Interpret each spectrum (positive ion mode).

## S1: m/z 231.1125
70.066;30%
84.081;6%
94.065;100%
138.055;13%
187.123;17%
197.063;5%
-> Ion formula C13H15N2O2+; adduct and structure open. RT = 72 s

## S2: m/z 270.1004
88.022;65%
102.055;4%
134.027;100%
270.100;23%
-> Ion C9H20NO6S+, likely [M+H]+ of C9H19NO6S; structure open. Likely class: Carboxylic acids and derivatives. RT = 67 s.
Ranked candidates for C9H19NO6S [M+H]+: NC(CCSCC(O)C(O)C(O)CO)C(=O)O (in silico) 0.18; other 0.82

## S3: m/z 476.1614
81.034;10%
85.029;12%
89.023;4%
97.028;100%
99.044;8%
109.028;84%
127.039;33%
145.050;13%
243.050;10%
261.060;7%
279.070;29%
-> Ion C16H30NO15+, likely [M+NH4]+ of C16H26O15; structure open. Likely class: Saccharolipids. RT = 144 s.
Ranked candidates for C16H26O15 [M+NH4]+: O=C(O)CC(O)C(=O)OCC1(OC2OC(CO)C(O)C(O)C2O)OC(CO)C(O)C1O 0.11; O=C(O)CC(O)C(=O)OCC1OC(OC2(CO)OC(CO)C(O)C2O)C(O)C(O)C1O (in silico) 0.08; O=C(O)CC(O)C(=O)OCC1OC(O)C(O)C(O)C1OC1OC(CO)C(O)C(O)C1O 0.07; other 0.74

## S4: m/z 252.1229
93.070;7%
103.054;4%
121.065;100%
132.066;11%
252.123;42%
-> Ion formula C13H18NO4+; adduct and structure open. RT = 126 s

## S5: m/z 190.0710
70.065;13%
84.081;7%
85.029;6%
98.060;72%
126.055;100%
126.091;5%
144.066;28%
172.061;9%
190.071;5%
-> Ion C7H12NO5+, likely [M+H]+ of C7H11NO5; structure open. RT = 90 s.
Ranked candidates for C7H11NO5 [M+H]+: 2-[formyl(methyl)amino]pentanedioic acid, CN(C=O)C(CCC(=O)O)C(=O)O 0.07; 2-keto-6 amino-pimelic acid, NC(CCCC(=O)C(=O)O)C(=O)O 0.03; O=CCNC(CCC(=O)O)C(=O)O (in silico) 0.03; other 0.87

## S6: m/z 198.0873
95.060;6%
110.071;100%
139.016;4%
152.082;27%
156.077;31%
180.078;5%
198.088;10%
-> Level 2: N-Acetylhistidine | C8H11N3O3 | [M+H]+ | CC(=O)NC(Cc1cnc[nH]1)C(=O)O. Compound class: Carboxylic acids and derivatives. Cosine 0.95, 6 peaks. RT = 69 s

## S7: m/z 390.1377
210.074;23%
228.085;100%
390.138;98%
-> Ion C14H25NNaO10+, likely [M+Na]+ of C14H25NO10; structure open. RT = 184 s

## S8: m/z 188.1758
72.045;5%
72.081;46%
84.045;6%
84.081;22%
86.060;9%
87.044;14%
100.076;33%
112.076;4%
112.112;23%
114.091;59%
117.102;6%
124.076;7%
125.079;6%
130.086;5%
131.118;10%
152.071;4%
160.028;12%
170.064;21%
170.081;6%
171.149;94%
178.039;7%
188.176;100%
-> Formula C9H21N3O, ion [M+H]+. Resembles N1-Acetylspermidine (CC(=O)NCCCNCCCCN) but not peak for peak; possibly an isomer. Ambiguous: N8-Acetylspermidine (CC(O)=NCCCCNCCCN) fits too. Compound class: Organic acids and derivatives / Carboximidic acids and derivatives. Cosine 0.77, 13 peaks. RT = 61 s

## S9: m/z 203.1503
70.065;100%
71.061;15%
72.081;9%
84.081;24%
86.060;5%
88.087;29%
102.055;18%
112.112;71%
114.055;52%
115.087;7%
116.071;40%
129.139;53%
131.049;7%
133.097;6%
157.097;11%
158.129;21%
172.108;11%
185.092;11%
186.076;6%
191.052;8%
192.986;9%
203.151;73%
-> Ion C8H19N4O2+, likely [M+H]+ of C8H18N4O2; structure open. Likely class: Carboxylic acids and derivatives. RT = 62 s.
Ranked candidates for C8H18N4O2 [M+H]+: Symmetric dimethylarginine, CN=C(NC)NCCCC(N)C(=O)O 0.23; other 0.77

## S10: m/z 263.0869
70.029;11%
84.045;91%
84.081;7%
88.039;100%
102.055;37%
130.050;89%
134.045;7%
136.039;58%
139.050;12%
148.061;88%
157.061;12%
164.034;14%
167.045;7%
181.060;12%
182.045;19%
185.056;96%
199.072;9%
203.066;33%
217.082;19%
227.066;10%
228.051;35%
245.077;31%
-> Level 2: Asp-Glu | C9H14N2O7 | [M+H]+ | NC(CC(=O)O)C(=O)NC(CCC(=O)O)C(=O)O. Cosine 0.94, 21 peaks. RT = 90 s

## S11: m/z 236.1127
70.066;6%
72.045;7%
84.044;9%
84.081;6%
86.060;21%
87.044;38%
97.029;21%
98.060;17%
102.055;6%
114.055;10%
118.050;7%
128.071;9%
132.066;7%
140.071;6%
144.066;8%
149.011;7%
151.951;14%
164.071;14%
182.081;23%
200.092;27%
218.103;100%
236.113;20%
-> Ion C9H18NO6+, likely [M+H]+ of C9H17NO6; structure open. Likely class: Carboxylic acids and derivatives. RT = 63 s

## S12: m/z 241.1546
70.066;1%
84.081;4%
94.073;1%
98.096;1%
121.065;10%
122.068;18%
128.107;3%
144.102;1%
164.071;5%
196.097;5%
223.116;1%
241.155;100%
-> Ion formula C12H21N2O3+; adduct and structure open. RT = 111 s

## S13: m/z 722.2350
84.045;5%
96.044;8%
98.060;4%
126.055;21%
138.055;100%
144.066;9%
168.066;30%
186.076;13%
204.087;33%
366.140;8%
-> Ion formula C26H44NO22+; adduct and structure open. Likely class: Organooxygen compounds. RT = 122 s

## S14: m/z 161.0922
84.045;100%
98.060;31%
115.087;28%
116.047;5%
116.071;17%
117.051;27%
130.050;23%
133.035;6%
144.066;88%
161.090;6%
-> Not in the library, but it fragments like Glutamic acid gamma methyl ester (COC(=O)CCC(N)C(=O)O) offset by -0.9840 = +HN -O. (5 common, 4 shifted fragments) That gives C6H12N2O3 ([M+H]+). Probably O replaced by NH (such as acid to amide); the site is not known. The scaffold is a hypothesis. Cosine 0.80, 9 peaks. RT = 71 s

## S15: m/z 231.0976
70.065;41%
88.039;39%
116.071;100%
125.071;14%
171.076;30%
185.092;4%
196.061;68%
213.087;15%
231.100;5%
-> Ion formula C9H15N2O5+; adduct and structure open. Likely class: Carboxylic acids and derivatives. RT = 101 s

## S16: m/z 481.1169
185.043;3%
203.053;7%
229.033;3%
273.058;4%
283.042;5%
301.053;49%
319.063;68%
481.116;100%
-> Ion C16H26NaO15+, likely [M+Na]+ of C16H26O15; structure open. RT = 138 s

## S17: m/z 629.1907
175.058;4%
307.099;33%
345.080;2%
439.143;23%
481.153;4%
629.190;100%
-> Ion C22H38NaO19+, likely [M+Na]+ of C22H38O19; structure open. Likely class: Organooxygen compounds. RT = 146 s.
Ranked candidates for C22H38O19 [M+Na]+: COC1C(C(=O)O)OC(OC2C(OC3COC(OC(CO)C(O)C(O)CO)C(O)C3O)OCC(O)C2O)C(O)C1O 0.45; other 0.55

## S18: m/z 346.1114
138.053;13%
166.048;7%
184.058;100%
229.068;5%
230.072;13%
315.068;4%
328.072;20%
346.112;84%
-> Ion C12H21NNaO9+, likely [M+Na]+ of C12H21NO9; structure open. RT = 181 s

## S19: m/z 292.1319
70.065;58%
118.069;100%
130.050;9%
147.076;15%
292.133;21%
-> Ion C11H22N3O4S+, likely [M+H]+ of C11H21N3O4S; structure open. Likely class: Carboxylic acids and derivatives. RT = 99 s.
Ranked candidates for C11H21N3O4S [M+H]+: CNC(CCSC)C(=O)NC(CCC(N)=O)C(=O)O (in silico) 0.22; other 0.78

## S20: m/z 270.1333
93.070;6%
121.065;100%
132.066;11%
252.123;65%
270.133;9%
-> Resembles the [M+H]+ spectrum of 3-hydroxypentanoyl tyramine (CCC(O)CC(=O)NCCc1ccc(O)cc1, m/z 238.1438); the precursor differs by +O2. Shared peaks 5, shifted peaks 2. So [M+H]+ of C13H19NO5. Most simply two more oxygens, position undetermined. The formula is firmer than the structure. RT = 127 s

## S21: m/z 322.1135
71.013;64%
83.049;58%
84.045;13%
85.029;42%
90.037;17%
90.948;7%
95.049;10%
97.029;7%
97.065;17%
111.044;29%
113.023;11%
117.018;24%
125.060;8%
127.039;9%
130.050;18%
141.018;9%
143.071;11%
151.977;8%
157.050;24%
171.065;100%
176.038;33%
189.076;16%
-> Ion formula C12H20NO9+; adduct and structure open. RT = 183 s

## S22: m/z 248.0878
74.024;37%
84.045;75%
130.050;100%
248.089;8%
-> Ion C8H14N3O6+, likely [M+H]+ of C8H13N3O6; structure open. Likely class: Carboxylic acids and derivatives. RT = 145 s.
Ranked candidates for C8H13N3O6 [M+H]+: NC(=O)CCC(NC(=O)C(N)C(=O)O)C(=O)O (in silico) 0.20; other 0.80

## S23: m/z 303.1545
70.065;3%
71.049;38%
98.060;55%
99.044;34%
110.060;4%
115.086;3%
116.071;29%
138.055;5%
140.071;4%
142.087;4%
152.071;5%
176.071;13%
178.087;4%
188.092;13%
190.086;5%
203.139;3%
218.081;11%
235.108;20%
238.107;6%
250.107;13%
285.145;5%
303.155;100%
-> Ion formula C13H23N2O6+; adduct and structure open. Likely class: Carboxylic acids and derivatives. RT = 104 s

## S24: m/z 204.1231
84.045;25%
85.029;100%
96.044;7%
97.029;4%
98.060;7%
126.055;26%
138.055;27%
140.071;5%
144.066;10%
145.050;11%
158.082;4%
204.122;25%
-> Ion formula C9H18NO4+; adduct and structure open. RT = 73 s

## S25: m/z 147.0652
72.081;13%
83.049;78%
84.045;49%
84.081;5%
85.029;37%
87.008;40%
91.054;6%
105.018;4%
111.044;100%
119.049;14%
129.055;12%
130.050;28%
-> Ion formula C6H11O4+; adduct and structure open. Possibly formed in the source. RT = 108 s

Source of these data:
Organism: Solanum lycopersicum
Acquired on: Q Exactive
Material: Leaves
Method: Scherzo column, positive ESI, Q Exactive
Extract: methanol-water (1:1)
Study: Tomato Endophyte Positive Mode
Tags: Tomato, Endophyte
Repository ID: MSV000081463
